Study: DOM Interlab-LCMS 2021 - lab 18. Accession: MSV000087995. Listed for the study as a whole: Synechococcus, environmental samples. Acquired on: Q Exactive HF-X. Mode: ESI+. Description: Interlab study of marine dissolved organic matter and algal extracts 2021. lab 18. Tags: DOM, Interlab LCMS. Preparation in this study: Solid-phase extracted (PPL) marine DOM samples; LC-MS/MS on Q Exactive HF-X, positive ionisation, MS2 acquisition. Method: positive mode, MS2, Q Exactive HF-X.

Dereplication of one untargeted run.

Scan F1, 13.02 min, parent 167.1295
124.0872	100	C6H10N3+
125.0824	81	C5H9N4+
167.1292	23	precursor
109.0652	19
165.1137	18
125.0905	12
123.0807	11
125.0714	11
150.1028	11	C8H12N3+
109.0764	9	C6H9N2+
121.1015	9
83.0610	9	C4H7N2+
107.0860	9
89.0603	8
Identity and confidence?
Ion C8H15N4+, likely [M+H]+ of C8H14N4; structure open. Estimated probability 0.94.

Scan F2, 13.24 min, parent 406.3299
406.3292	100	precursor
360.3236	65	C22H43NNaO+
361.3270	16
109.1017	4	C8H13+
97.0653	4	C6H9O+
95.0859	4	C7H11+
123.0807	4	C8H11O+
89.0602	3
195.1227	3
81.0704	3	C6H9+
123.1171	3	C9H15+
69.0705	3	C5H9+
121.1013	3	C9H13+
113.0601	3
Identity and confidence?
The ion is C23H45NNaO3+. Another ion of the same compound would help confirm this. Estimated probability 0.90.

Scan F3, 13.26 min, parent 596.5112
89.0603	100
133.0861	62
57.0706	32	C4H9+
71.0863	29	C5H11+
85.1017	20	C6H13+
177.1124	20
579.4834	14	C32H67O8+
327.2010	14	C14H31O8+
95.0860	14	C7H11+
97.1017	13	C7H13+
81.0706	12	C6H9+
109.1015	12	C8H13+
83.0861	11	C6H11+
69.0706	10	C5H9+
Annotation?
Ion C32H70NO8+, likely [M+NH4]+ of C32H66O8; structure open. Class: Organooxygen compounds. Estimated probability 0.94.
Chance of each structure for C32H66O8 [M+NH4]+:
CCCCCCCCCCCCCCCCCCOCCOCCOCCOCCOCCOCCOCCO (51%)
none of these (49%)

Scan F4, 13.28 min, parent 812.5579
313.2736	100	C19H37O3+
587.4653	96
588.4688	27
551.5043	22	C35H67O4+
314.2769	20
95.0860	18	C7H11+
57.0706	16	C4H9+
349.2351	16
71.0862	14	C5H11+
109.1016	14	C8H13+
81.0705	13	C6H9+
83.0861	11	C6H11+
552.5081	8
239.2366	8	C16H31O+
Best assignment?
The ion is C41H82NO12S+. Class: Glycerolipids. Estimated probability 0.99.

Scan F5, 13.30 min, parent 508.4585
89.0603	100
133.0860	63
491.4311	38	C28H59O6+
71.0862	33	C5H11+
57.0706	31	C4H9+
239.1489	25	C10H23O6+
85.1018	25	C6H13+
95.0861	18	C7H11+
109.1016	14	C8H13+
83.0861	13	C6H11+
97.1016	13	C7H13+
177.1123	12
69.0706	12	C5H9+
492.4343	11
Best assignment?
Ion C28H62NO6+, likely [M+NH4]+ of C28H58O6; structure open. Estimated probability 0.94.
Chance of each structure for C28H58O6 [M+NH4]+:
2-[2-[2-[2-(2-octadecoxyethoxy)ethoxy]ethoxy]ethoxy]ethanol, CCCCCCCCCCCCCCCCCCOCCOCCOCCOCCOCCO (32%)
none of these (68%)

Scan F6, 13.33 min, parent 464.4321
89.0603	100
447.4044	50	C26H55O5+
133.0861	46
195.1229	45	C8H19O5+
71.0862	31	C5H11+
57.0706	31	C4H9+
85.1017	23	C6H13+
95.0860	19	C7H11+
109.1016	18	C8H13+
83.0861	14	C6H11+
448.4079	13
81.0705	13	C6H9+
69.0705	13	C5H9+
191.0009	12
Annotation?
Ion C26H58NO5+, likely [M+NH4]+ of C26H54O5; structure open. Estimated probability 0.96.
Chance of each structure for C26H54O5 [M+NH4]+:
2-[2-[2-(2-octadecoxyethoxy)ethoxy]ethoxy]ethanol, CCCCCCCCCCCCCCCCCCOCCOCCOCCOCCO (46%)
none of these (54%)

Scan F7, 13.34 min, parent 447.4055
89.0603	100
133.0860	41
195.1228	32	C8H19O5+
71.0862	25	C5H11+
57.0706	25	C4H9+
85.1018	18	C6H13+
95.0860	10	C7H11+
97.0652	9	C6H9O+
69.0706	8	C5H9+
177.1122	8
109.1016	8	C8H13+
83.0861	8	C6H11+
123.0807	7	C8H11O+
97.1017	7	C7H13+
What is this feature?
Ion C26H55O5+, likely [M+H]+ of C26H54O5; structure open. Class: Organooxygen compounds. Estimated probability 0.91.
Chance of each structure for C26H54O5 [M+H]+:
2-[2-[2-(2-octadecoxyethoxy)ethoxy]ethoxy]ethanol, CCCCCCCCCCCCCCCCCCOCCOCCOCCOCCO (53%)
none of these (47%)

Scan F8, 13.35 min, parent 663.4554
495.2659	100	C30H40O4P+
439.2032	67	C26H32O4P+
551.3289	45	C34H48O4P+
383.1405	42	C22H24O4P+
607.3919	30	C38H56O4P+
496.2696	27
552.3323	15
440.2067	13
327.0777	12	C18H16O4P+
608.3951	11
57.0706	11
384.1444	8
663.4585	5	precursor
95.0859	5
What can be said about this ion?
Tris(2,4-di-tert-butylphenyl)phosphate, C42H63O4P, [M+H]+, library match (level 2). SMILES CC(C)(C)c1ccc(OP(=O)(Oc2ccc(C(C)(C)C)cc2C(C)(C)C)Oc2ccc(C(C)(C)C)cc2C(C)(C)C)c(C(C)(C)C)c1
